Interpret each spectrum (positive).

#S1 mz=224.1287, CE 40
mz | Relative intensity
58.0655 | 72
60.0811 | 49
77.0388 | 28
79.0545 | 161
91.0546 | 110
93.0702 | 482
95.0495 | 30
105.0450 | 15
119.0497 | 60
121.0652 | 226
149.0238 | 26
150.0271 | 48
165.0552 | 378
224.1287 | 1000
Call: Composition C12H18NO3+; not identified further. Estimated probability 1.00. tR 827 s.
Peak formulas, by exact mass: 58.0655 C3H8N+ (loss of C9H10O3); 60.0811 C3H10N+ (loss of C9H8O3); 77.0388 C6H5+ (loss of C6H13NO3); 79.0545 C6H7+ (loss of C6H11NO3); 91.0546 C7H7+ (loss of C5H11NO3); 93.0702 C7H9+ (loss of C5H9NO3); 95.0495 C6H7O+ (loss of C6H11NO2); 119.0497 C8H7O+ (loss of C4H11NO2); 121.0652 C8H9O+ (loss of C4H9NO2); 165.0552 C9H9O3+ (loss of C3H9N); 224.1287 precursor
Structure candidates for C12H18NO3 [M]+, most likely first: tyrosine betaine, C[N+](C)(C)C(Cc1ccc(O)cc1)C(=O)O (0.10); C[N+](C)(C)CC(OC(=O)O)c1ccccc1 (in silico) (0.05); something else (0.85)

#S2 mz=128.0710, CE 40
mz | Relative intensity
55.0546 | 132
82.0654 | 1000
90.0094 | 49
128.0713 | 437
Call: Composition C6H10NO2+; not identified further. Estimated probability 0.97. tR 826 s.
Peak formulas, by exact mass: 55.0546 C4H7+ (loss of C2H3NO2); 82.0654 C5H8N+ (loss of CH2O2); 128.0713 precursor
Structure candidates for C6H9NO2 [M+H]+, most likely first: 2,3,4,5-tetrahydropyridine-2-carboxylic acid, O=C(O)C1CCCC=N1 (0.24); 4-Methylene-proline, C=C1CNC(C(=O)O)C1 (0.07); 4-methyl-2,3-dihydro-1H-pyrrole-2-carboxylic acid, CC1=CNC(C(=O)O)C1 (0.04); 3-methylidenepyrrolidine-2-carboxylic acid, C=C1CCNC1C(=O)O (0.04); something else (0.61)

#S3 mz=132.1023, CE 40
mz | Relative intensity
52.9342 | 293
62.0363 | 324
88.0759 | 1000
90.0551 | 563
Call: Composition C6H14NO2+; not identified further. Estimated probability 0.98. tR 826 s.
Peak formulas, by exact mass: 88.0759 C4H10NO+ (loss of C2H4O); 90.0551 C3H8NO2+ (loss of C3H6)

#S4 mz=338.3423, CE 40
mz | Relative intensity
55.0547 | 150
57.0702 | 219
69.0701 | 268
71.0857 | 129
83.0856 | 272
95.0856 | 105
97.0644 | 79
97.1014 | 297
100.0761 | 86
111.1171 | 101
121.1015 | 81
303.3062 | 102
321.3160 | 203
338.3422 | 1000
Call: [M+H]+ of C22H43NO. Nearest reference: FA 22:1 amide; the fit is partial. Belongs to fatty acid amide. tR 826 s.
Peak formulas, by exact mass: 55.0547 C4H7+; 57.0702 C4H9+; 69.0701 C5H9+; 71.0857 C5H11+; 83.0856 C6H11+; 95.0856 C7H11+; 97.1014 C7H13+; 100.0761 C5H10NO+; 111.1171 C8H15+; 121.1015 C9H13+; 303.3062 C22H39+ (loss of H2O + NH3); 321.3160 C22H41O+ (loss of NH3); 338.3422 precursor

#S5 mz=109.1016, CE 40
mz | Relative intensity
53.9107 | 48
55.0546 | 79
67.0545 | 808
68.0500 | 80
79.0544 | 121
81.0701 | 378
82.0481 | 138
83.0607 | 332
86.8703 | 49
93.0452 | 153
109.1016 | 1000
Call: Composition C8H13+; not identified further. Estimated probability 1.00. tR 824 s.
Peak formulas, by exact mass: 55.0546 C4H7+ (loss of C4H6); 67.0545 C5H7+ (loss of C3H6); 79.0544 C6H7+ (loss of C2H6); 81.0701 C6H9+ (loss of C2H4); 109.1016 precursor

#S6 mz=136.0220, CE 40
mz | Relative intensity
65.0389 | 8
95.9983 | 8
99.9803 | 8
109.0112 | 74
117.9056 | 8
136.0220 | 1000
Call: Composition C7H6NS+; not identified further. Class: Benzothiazoles. Estimated probability 1.00. tR 825 s.
Peak formulas, by exact mass: 65.0389 C5H5+ (loss of C2HNS); 109.0112 C6H5S+ (loss of HCN); 136.0220 precursor

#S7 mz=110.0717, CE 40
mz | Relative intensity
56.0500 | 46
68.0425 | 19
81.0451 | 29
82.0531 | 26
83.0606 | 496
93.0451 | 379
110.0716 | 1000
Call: Composition C5H8N3+; not identified further. Estimated probability 1.00. tR 827 s.
Peak formulas, by exact mass: 56.0500 C3H6N+ (loss of C2H2N2); 81.0451 C4H5N2+ (loss of CH3N); 83.0606 C4H7N2+ (loss of HCN); 93.0451 C5H5N2+ (loss of NH3); 110.0716 precursor

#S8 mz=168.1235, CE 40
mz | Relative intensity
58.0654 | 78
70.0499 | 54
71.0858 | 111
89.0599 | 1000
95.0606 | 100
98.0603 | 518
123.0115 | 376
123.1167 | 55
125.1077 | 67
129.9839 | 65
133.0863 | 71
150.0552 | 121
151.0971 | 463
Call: Composition C6H18NO4+; not identified further. Estimated probability 1.00. tR 826 s.
Peak formulas, by exact mass: 71.0858 C5H11+ (loss of CH7NO4); 89.0599 C4H9O2+ (loss of C2H9NO2); 133.0863 C6H13O3+ (loss of H2O + NH3); 151.0971 C6H15O4+ (loss of NH3)

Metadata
Instrument: Thermo Q Exactive HF-X Orbitrap
Run type: pooled QC
Method: positive ion data-dependent MS/MS
This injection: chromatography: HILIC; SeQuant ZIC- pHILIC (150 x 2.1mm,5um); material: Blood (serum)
Project: Aromatic Microbial Metabolite Hippuric Acid Potentiates Pro-Inflammatory Responses in Macrophages through TLR-MyD88 Signaling and Lipid Remodeling - Non-targeted metabolomics of C57BL/6 mice infected with Escherichia coli
Accession: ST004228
